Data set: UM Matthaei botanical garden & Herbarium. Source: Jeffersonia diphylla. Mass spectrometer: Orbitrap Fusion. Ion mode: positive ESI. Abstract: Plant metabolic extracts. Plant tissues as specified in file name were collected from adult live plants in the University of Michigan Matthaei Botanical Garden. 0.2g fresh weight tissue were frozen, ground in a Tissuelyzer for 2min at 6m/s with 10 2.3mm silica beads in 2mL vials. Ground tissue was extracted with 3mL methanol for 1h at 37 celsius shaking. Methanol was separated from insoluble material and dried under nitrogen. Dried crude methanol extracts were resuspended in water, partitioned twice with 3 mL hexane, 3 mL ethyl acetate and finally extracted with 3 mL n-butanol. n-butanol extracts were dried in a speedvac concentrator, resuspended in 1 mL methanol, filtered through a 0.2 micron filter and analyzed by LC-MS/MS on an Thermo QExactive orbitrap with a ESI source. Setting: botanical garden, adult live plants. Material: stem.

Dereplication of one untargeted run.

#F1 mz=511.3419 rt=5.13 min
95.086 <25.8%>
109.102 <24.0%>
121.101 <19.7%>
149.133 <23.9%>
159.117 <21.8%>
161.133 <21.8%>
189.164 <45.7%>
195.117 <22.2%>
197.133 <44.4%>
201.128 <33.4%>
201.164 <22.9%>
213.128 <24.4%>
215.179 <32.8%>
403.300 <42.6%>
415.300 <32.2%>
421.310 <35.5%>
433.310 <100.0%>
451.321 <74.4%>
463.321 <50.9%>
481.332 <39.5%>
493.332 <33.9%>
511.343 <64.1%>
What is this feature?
The ion is C32H47O5+.
Assigned peaks: 95.086 C7H11+ | 109.102 C8H13+ | 121.101 C9H13+ | 161.133 C12H17+ | 195.117 C15H15+ | 197.133 C15H17+ | 201.128 C14H17O+ | 201.164 C15H21+ | 213.128 C15H17O+ | 215.179 C16H23+ | 403.300 C29H39O+ | 415.300 C30H39O+ (loss of C2H8O4) | 421.310 C29H41O2+ (loss of C3H6O3) | 433.310 C30H41O2+ (loss of C2H6O3) | 451.321 C30H43O3+ (loss of C2H4O2) | 463.321 C31H43O3+ (loss of CH4O2) | 481.332 C31H45O4+ (loss of CH2O) | 493.332 C32H45O4+ (loss of H2O) | 511.343 C32H47O5+ (precursor)

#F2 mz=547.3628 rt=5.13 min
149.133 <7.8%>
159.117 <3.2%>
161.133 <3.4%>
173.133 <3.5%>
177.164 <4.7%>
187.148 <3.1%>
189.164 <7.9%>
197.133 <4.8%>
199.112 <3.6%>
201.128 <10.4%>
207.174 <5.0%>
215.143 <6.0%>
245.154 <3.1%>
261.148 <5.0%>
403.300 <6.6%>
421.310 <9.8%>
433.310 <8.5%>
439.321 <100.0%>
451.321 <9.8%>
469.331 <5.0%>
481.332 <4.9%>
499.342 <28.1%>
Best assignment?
C32H51O7+; most likely C32H50O7 as [M+H]+. No structure assigned. Likely class: Prenol lipids.
Assigned peaks: 177.164 C13H21+ | 197.133 C15H17+ | 201.128 C14H17O+ | 207.174 C14H23O+ | 215.143 C15H19O+ | 261.148 C16H21O3+ | 403.300 C29H39O+ | 421.310 C29H41O2+ | 433.310 C30H41O2+ | 439.321 C29H43O3+ | 451.321 C30H43O3+ (loss of C2H8O4) | 469.331 C30H45O4+ (loss of C2H6O3) | 481.332 C31H45O4+ (loss of CH6O3) | 499.342 C31H47O5+ (loss of CH4O2)

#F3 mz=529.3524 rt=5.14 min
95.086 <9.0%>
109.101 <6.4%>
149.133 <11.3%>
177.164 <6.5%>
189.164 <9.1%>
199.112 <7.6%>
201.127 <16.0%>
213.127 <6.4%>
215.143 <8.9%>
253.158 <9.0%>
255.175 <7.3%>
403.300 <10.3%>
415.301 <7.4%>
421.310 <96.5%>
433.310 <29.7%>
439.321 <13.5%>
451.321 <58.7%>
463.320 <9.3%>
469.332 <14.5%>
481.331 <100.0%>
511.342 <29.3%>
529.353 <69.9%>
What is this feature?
The ion is C32H49O6+.
Assigned peaks: 95.086 C7H11+ | 109.101 C8H13+ | 177.164 C13H21+ | 199.112 C14H15O+ | 201.127 C14H17O+ | 213.127 C15H17O+ | 215.143 C15H19O+ | 253.158 C18H21O+ | 255.175 C18H23O+ | 403.300 C29H39O+ | 415.301 C30H39O+ | 421.310 C29H41O2+ | 433.310 C30H41O2+ (loss of C2H8O4) | 439.321 C29H43O3+ (loss of C3H6O3) | 451.321 C30H43O3+ (loss of C2H6O3) | 463.320 C31H43O3+ (loss of CH6O3) | 469.332 C30H45O4+ (loss of C2H4O2) | 481.331 C31H45O4+ (loss of CH4O2) | 511.342 C32H47O5+ (loss of H2O) | 529.353 C32H49O6+ (precursor)

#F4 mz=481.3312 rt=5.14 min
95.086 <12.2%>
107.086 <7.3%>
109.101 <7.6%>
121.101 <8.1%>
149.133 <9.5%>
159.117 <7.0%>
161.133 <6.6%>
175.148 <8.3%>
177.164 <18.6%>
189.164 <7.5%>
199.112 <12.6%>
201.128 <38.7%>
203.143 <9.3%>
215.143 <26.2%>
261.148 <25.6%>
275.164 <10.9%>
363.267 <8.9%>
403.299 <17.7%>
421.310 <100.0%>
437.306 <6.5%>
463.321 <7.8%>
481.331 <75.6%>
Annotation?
The ion is C31H45O4+. May be an in-source fragment of F1.
Assigned peaks: 95.086 C7H11+ | 107.086 C8H11+ | 109.101 C8H13+ | 121.101 C9H13+ | 161.133 C12H17+ | 175.148 C13H19+ | 177.164 C13H21+ | 199.112 C14H15O+ | 201.128 C14H17O+ | 203.143 C14H19O+ | 215.143 C15H19O+ | 261.148 C16H21O3+ | 275.164 C17H23O3+ | 363.267 C26H35O+ | 403.299 C29H39O+ (loss of C2H6O3) | 421.310 C29H41O2+ (loss of C2H4O2) | 437.306 C29H41O3+ (loss of C2H4O) | 463.321 C31H43O3+ (loss of H2O) | 481.331 C31H45O4+ (precursor)

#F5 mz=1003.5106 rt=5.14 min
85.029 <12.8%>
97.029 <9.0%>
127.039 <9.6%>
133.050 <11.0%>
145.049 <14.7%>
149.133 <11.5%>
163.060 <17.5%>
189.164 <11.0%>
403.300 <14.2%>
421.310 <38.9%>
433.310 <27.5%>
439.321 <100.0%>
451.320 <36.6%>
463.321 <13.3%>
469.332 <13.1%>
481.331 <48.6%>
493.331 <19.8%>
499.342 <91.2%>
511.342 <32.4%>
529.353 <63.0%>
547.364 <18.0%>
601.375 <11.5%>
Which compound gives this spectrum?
C49H79O21+; most likely C49H78O21 as [M+H]+. No structure assigned.
Assigned peaks: 85.029 C4H5O2+ | 97.029 C5H5O2+ | 127.039 C6H7O3+ | 133.050 C5H9O4+ | 145.049 C6H9O4+ | 163.060 C6H11O5+ | 403.300 C29H39O+ | 421.310 C29H41O2+ | 433.310 C30H41O2+ | 439.321 C29H43O3+ | 451.320 C30H43O3+ | 463.321 C31H43O3+ | 469.332 C30H45O4+ | 481.331 C31H45O4+ | 493.331 C32H45O4+ | 499.342 C31H47O5+ | 511.342 C32H47O5+ | 601.375 C35H53O8+

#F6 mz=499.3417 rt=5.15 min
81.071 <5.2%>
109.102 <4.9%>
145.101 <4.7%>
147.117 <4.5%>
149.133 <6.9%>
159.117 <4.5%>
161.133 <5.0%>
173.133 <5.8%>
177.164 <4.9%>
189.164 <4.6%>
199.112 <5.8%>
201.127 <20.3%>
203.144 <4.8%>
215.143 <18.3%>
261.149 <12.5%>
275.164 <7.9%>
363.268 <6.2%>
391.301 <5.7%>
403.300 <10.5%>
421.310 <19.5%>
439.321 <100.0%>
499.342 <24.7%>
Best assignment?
The ion is C31H47O5+. Co-elutes with F2, which gives this ion as a fragment: possibly formed in the source.
Assigned peaks: 81.071 C6H9+ | 109.102 C8H13+ | 145.101 C11H13+ | 147.117 C11H15+ | 161.133 C12H17+ | 177.164 C13H21+ | 199.112 C14H15O+ | 201.127 C14H17O+ | 203.144 C14H19O+ | 215.143 C15H19O+ | 261.149 C16H21O3+ | 275.164 C17H23O3+ | 363.268 C26H35O+ | 391.301 C28H39O+ | 403.300 C29H39O+ (loss of C2H8O4) | 421.310 C29H41O2+ (loss of C2H6O3) | 439.321 C29H43O3+ (loss of C2H4O2) | 499.342 C31H47O5+ (precursor)

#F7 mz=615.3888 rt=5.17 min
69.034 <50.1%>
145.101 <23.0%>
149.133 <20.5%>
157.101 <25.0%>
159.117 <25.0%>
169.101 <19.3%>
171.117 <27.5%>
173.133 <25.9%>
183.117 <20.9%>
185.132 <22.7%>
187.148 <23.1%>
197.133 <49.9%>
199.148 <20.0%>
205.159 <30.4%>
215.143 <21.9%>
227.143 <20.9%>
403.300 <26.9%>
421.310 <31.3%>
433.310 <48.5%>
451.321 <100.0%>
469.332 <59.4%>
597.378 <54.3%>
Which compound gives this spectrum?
The ion is C36H55O8+.
Assigned peaks: 69.034 C4H5O+ | 145.101 C11H13+ | 157.101 C12H13+ | 169.101 C13H13+ | 171.117 C13H15+ | 183.117 C14H15+ | 185.132 C14H17+ | 187.148 C14H19+ | 197.133 C15H17+ | 199.148 C15H19+ | 205.159 C14H21O+ | 215.143 C15H19O+ | 227.143 C16H19O+ | 403.300 C29H39O+ | 421.310 C29H41O2+ | 433.310 C30H41O2+ | 451.321 C30H43O3+ | 469.332 C30H45O4+ | 597.378 C36H53O7+ (loss of H2O)

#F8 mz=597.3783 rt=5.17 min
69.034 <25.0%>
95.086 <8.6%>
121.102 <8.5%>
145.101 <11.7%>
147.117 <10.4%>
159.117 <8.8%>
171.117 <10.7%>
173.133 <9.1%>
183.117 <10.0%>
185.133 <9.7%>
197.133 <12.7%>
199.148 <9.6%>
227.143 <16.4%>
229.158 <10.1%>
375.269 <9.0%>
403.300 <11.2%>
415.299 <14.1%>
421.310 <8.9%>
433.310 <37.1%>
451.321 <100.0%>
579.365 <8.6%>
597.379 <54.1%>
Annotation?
The ion is C36H53O7+. Co-elutes with F7, which gives this ion as a fragment: possibly formed in the source.
Assigned peaks: 69.034 C4H5O+ | 95.086 C7H11+ | 121.102 C9H13+ | 145.101 C11H13+ | 147.117 C11H15+ | 171.117 C13H15+ | 183.117 C14H15+ | 185.133 C14H17+ | 197.133 C15H17+ | 199.148 C15H19+ | 227.143 C16H19O+ | 229.158 C16H21O+ | 375.269 C27H35O+ | 403.300 C29H39O+ | 415.299 C30H39O+ | 421.310 C29H41O2+ | 433.310 C30H41O2+ | 451.321 C30H43O3+ | 597.379 C36H53O7+ (precursor)

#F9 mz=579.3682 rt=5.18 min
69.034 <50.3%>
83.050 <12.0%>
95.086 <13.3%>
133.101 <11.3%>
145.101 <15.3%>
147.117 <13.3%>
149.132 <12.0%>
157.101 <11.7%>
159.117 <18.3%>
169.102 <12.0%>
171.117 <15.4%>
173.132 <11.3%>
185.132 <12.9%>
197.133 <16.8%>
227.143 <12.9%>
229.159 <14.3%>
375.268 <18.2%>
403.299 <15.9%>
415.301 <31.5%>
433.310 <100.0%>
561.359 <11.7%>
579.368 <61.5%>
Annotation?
Best ion formula, uncertain: C36H51O6+.
Assigned peaks: 69.034 C4H5O+ | 83.050 C5H7O+ | 95.086 C7H11+ | 133.101 C10H13+ | 145.101 C11H13+ | 147.117 C11H15+ | 157.101 C12H13+ | 169.102 C13H13+ | 171.117 C13H15+ | 185.132 C14H17+ | 197.133 C15H17+ | 227.143 C16H19O+ | 229.159 C16H21O+ | 375.268 C27H35O+ | 403.299 C29H39O+ | 415.301 C30H39O+ | 433.310 C30H41O2+ | 561.359 C36H49O5+ (loss of H2O) | 579.368 C36H51O6+ (precursor)

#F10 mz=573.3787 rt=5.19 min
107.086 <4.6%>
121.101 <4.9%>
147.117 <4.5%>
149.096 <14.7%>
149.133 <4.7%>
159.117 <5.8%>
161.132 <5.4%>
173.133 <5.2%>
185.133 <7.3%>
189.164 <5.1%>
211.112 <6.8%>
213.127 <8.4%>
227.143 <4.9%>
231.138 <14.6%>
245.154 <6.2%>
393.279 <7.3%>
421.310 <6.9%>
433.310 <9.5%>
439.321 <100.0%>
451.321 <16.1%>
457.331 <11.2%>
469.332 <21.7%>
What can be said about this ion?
The ion is C34H53O7+.
Assigned peaks: 107.086 C8H11+ | 121.101 C9H13+ | 147.117 C11H15+ | 149.096 C10H13O+ | 161.132 C12H17+ | 185.133 C14H17+ | 211.112 C15H15O+ | 213.127 C15H17O+ | 227.143 C16H19O+ | 231.138 C15H19O2+ | 245.154 C16H21O2+ | 393.279 C27H37O2+ | 421.310 C29H41O2+ | 439.321 C29H43O3+ | 451.321 C30H43O3+ | 457.331 C29H45O4+ | 469.332 C30H45O4+

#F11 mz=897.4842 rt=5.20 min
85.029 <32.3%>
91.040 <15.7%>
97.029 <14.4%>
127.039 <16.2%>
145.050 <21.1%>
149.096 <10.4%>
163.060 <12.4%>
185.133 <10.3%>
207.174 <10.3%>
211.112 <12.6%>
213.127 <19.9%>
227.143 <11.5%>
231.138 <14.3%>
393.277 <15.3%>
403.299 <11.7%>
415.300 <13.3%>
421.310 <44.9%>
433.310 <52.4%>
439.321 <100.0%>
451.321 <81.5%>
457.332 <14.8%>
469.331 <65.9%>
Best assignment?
The ion is C46H73O17+. Likely class: Prenol lipids.
Assigned peaks: 85.029 C4H5O2+ | 91.040 C3H7O3+ | 97.029 C5H5O2+ | 127.039 C6H7O3+ | 145.050 C6H9O4+ | 149.096 C10H13O+ | 163.060 C6H11O5+ | 185.133 C14H17+ | 207.174 C14H23O+ | 211.112 C15H15O+ | 213.127 C15H17O+ | 227.143 C16H19O+ | 231.138 C15H19O2+ | 393.277 C27H37O2+ | 403.299 C29H39O+ | 415.300 C30H39O+ | 421.310 C29H41O2+ | 433.310 C30H41O2+ | 439.321 C29H43O3+ | 451.321 C30H43O3+ | 457.332 C29H45O4+ | 469.331 C30H45O4+

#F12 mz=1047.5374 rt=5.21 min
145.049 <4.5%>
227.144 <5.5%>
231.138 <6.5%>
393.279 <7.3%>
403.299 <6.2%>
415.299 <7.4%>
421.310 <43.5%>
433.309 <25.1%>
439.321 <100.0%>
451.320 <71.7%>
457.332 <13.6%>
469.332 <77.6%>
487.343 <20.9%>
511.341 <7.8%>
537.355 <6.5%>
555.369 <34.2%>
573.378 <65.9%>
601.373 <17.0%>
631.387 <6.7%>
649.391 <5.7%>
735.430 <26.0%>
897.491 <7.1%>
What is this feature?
The ion is C51H83O22+.
Assigned peaks: 145.049 C6H9O4+ | 227.144 C16H19O+ | 231.138 C15H19O2+ | 393.279 C27H37O2+ | 403.299 C29H39O+ | 415.299 C30H39O+ | 421.310 C29H41O2+ | 433.309 C30H41O2+ | 439.321 C29H43O3+ | 451.320 C30H43O3+ | 457.332 C29H45O4+ | 469.332 C30H45O4+ | 487.343 C30H47O5+ | 511.341 C32H47O5+ | 601.373 C35H53O8+ | 735.430 C40H63O12+ | 897.491 C39H77O22+

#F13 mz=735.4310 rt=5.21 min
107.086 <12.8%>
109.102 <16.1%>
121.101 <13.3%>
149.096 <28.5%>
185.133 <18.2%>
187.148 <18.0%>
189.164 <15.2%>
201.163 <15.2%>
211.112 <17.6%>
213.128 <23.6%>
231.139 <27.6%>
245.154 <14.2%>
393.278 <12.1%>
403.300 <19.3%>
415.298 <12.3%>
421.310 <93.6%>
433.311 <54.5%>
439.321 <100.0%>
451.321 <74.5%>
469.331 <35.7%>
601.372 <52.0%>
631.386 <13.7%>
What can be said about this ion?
The ion is C40H63O12+.
Assigned peaks: 107.086 C8H11+ | 109.102 C8H13+ | 121.101 C9H13+ | 149.096 C10H13O+ | 185.133 C14H17+ | 187.148 C14H19+ | 201.163 C15H21+ | 211.112 C15H15O+ | 213.128 C15H17O+ | 231.139 C15H19O2+ | 245.154 C16H21O2+ | 393.278 C27H37O2+ | 403.300 C29H39O+ | 421.310 C29H41O2+ | 433.311 C30H41O2+ | 439.321 C29H43O3+ | 451.321 C30H43O3+ | 469.331 C30H45O4+ | 601.372 C35H53O8+ | 631.386 C36H55O9+

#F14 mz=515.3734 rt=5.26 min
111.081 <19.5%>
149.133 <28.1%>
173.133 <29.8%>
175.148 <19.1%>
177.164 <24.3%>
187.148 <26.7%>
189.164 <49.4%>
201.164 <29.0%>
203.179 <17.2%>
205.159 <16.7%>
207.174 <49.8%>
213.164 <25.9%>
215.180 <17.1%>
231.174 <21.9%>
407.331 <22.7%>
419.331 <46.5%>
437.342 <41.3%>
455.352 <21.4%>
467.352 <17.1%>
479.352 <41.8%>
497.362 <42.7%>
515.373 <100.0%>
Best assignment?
The ion is C32H51O5+. Likely class: Prenol lipids.
Assigned peaks: 111.081 C7H11O+ | 175.148 C13H19+ | 177.164 C13H21+ | 187.148 C14H19+ | 201.164 C15H21+ | 203.179 C15H23+ | 205.159 C14H21O+ | 207.174 C14H23O+ | 213.164 C16H21+ | 215.180 C16H23+ | 231.174 C16H23O+ | 407.331 C29H43O+ | 419.331 C30H43O+ (loss of C2H8O4) | 437.342 C30H45O2+ (loss of C2H6O3) | 455.352 C30H47O3+ (loss of C2H4O2) | 467.352 C31H47O3+ (loss of CH4O2) | 479.352 C32H47O3+ (loss of 2 H2O) | 497.362 C32H49O4+ (loss of H2O) | 515.373 C32H51O5+ (precursor)

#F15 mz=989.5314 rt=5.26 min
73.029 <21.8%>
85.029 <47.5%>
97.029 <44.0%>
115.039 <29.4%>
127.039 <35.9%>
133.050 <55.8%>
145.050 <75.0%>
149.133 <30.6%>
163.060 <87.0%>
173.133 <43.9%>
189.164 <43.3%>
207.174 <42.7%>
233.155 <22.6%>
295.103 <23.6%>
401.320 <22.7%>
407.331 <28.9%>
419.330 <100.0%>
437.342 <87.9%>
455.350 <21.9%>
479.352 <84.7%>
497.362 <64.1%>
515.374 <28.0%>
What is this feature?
The ion is C49H81O20+. Likely class: Prenol lipids.
Assigned peaks: 73.029 C3H5O2+ | 85.029 C4H5O2+ | 97.029 C5H5O2+ | 115.039 C5H7O3+ | 127.039 C6H7O3+ | 133.050 C5H9O4+ | 145.050 C6H9O4+ | 163.060 C6H11O5+ | 207.174 C14H23O+ | 233.155 C15H21O2+ | 295.103 C11H19O9+ | 401.320 C30H41+ | 407.331 C29H43O+ | 419.330 C30H43O+ | 437.342 C30H45O2+ | 455.350 C30H47O3+ | 479.352 C32H47O3+ | 497.362 C32H49O4+ | 515.374 C32H51O5+

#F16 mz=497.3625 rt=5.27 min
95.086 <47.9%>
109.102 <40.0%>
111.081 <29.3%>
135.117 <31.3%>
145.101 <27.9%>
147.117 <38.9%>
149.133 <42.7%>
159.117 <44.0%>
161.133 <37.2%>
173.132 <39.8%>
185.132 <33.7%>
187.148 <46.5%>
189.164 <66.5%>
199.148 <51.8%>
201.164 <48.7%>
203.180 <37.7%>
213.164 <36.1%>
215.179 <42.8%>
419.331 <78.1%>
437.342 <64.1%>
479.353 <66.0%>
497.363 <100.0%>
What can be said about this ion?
The ion is C32H49O4+. Likely class: Prenol lipids. Co-elutes with F14, which gives this ion as a fragment: possibly formed in the source.
Assigned peaks: 95.086 C7H11+ | 109.102 C8H13+ | 111.081 C7H11O+ | 135.117 C10H15+ | 145.101 C11H13+ | 147.117 C11H15+ | 161.133 C12H17+ | 185.132 C14H17+ | 187.148 C14H19+ | 199.148 C15H19+ | 201.164 C15H21+ | 203.180 C15H23+ | 213.164 C16H21+ | 215.179 C16H23+ | 419.331 C30H43O+ (loss of C2H6O3) | 437.342 C30H45O2+ (loss of C2H4O2) | 479.353 C32H47O3+ (loss of H2O) | 497.363 C32H49O4+ (precursor)

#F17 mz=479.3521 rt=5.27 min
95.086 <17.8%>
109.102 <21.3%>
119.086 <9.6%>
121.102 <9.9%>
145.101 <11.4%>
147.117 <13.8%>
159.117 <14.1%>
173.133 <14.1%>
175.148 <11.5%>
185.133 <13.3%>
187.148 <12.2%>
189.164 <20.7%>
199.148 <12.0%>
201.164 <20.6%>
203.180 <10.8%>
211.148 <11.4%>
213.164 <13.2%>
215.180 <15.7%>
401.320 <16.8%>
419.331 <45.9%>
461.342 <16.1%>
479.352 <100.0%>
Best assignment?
The ion is C32H47O3+. Likely class: Prenol lipids. Co-elutes with F14, which gives this ion as a fragment: possibly formed in the source.
Assigned peaks: 95.086 C7H11+ | 109.102 C8H13+ | 119.086 C9H11+ | 121.102 C9H13+ | 145.101 C11H13+ | 147.117 C11H15+ | 175.148 C13H19+ | 185.133 C14H17+ | 187.148 C14H19+ | 199.148 C15H19+ | 201.164 C15H21+ | 203.180 C15H23+ | 211.148 C16H19+ | 213.164 C16H21+ | 215.180 C16H23+ | 401.320 C30H41+ (loss of C2H6O3) | 419.331 C30H43O+ (loss of C2H4O2) | 461.342 C32H45O2+ (loss of H2O) | 479.352 C32H47O3+ (precursor)

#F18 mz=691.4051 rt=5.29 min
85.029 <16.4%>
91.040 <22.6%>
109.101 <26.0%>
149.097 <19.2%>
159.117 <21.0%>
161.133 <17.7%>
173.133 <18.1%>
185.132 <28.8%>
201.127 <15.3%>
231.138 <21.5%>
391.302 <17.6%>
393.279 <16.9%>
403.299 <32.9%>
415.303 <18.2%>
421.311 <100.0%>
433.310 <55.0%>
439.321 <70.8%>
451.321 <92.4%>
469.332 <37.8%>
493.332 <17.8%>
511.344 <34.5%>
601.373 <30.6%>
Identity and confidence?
The ion is C38H59O11+.
Assigned peaks: 85.029 C4H5O2+ | 91.040 C3H7O3+ | 109.101 C8H13+ | 149.097 C10H13O+ | 161.133 C12H17+ | 185.132 C14H17+ | 201.127 C14H17O+ | 231.138 C15H19O2+ | 391.302 C28H39O+ | 393.279 C27H37O2+ | 403.299 C29H39O+ | 421.311 C29H41O2+ | 433.310 C30H41O2+ | 439.321 C29H43O3+ | 451.321 C30H43O3+ | 469.332 C30H45O4+ | 493.332 C32H45O4+ | 511.344 C32H47O5+ | 601.373 C35H53O8+ (loss of C3H6O3)

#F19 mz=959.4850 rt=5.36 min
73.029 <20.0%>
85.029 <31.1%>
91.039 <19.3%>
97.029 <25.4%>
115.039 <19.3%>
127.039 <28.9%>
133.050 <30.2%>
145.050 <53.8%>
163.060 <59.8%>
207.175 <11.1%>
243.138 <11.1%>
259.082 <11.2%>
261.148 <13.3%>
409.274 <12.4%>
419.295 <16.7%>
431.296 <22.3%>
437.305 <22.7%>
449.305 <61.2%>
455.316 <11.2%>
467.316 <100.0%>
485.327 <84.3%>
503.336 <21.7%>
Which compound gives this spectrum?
C47H75O20+; most likely C47H74O20 as [M+H]+. No structure assigned. Likely class: Prenol lipids.
Assigned peaks: 73.029 C3H5O2+ | 85.029 C4H5O2+ | 91.039 C3H7O3+ | 97.029 C5H5O2+ | 115.039 C5H7O3+ | 127.039 C6H7O3+ | 133.050 C5H9O4+ | 145.050 C6H9O4+ | 163.060 C6H11O5+ | 207.175 C14H23O+ | 243.138 C16H19O2+ | 259.082 C11H15O7+ | 261.148 C16H21O3+ | 409.274 C27H37O3+ | 419.295 C29H39O2+ | 431.296 C30H39O2+ | 437.305 C29H41O3+ | 449.305 C30H41O3+ | 455.316 C29H43O4+ | 467.316 C30H43O4+ | 485.327 C30H45O5+ | 503.336 C30H47O6+

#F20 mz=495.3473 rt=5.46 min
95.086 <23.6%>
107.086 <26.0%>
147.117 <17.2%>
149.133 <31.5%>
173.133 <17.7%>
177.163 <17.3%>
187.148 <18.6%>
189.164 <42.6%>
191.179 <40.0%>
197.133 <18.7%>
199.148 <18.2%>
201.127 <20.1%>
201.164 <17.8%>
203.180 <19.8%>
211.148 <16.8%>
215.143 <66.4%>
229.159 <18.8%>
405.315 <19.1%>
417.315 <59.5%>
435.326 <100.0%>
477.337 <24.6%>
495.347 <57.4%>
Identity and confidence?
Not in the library, but it fragments like 2a-Acetoxy-3,22-stictandione (CC(=O)OC1CC2(C)C(CCC3(C)C2CCC2C4(C)CCC(C)(C)C(=O)C4CCC23C)C(C)(C)C1=O) offset by -4.0313 = -H4. Formula C32H46O4, [M+H]+. Treat the relationship as a lead only.
Assigned peaks: 95.086 C7H11+ | 107.086 C8H11+ | 147.117 C11H15+ | 177.163 C13H21+ | 187.148 C14H19+ | 191.179 C14H23+ | 197.133 C15H17+ | 199.148 C15H19+ | 201.127 C14H17O+ | 201.164 C15H21+ | 203.180 C15H23+ | 211.148 C16H19+ | 215.143 C15H19O+ | 229.159 C16H21O+ | 417.315 C30H41O+ (loss of C2H6O3) | 435.326 C30H43O2+ (loss of C2H4O2) | 495.347 C32H47O4+ (precursor)
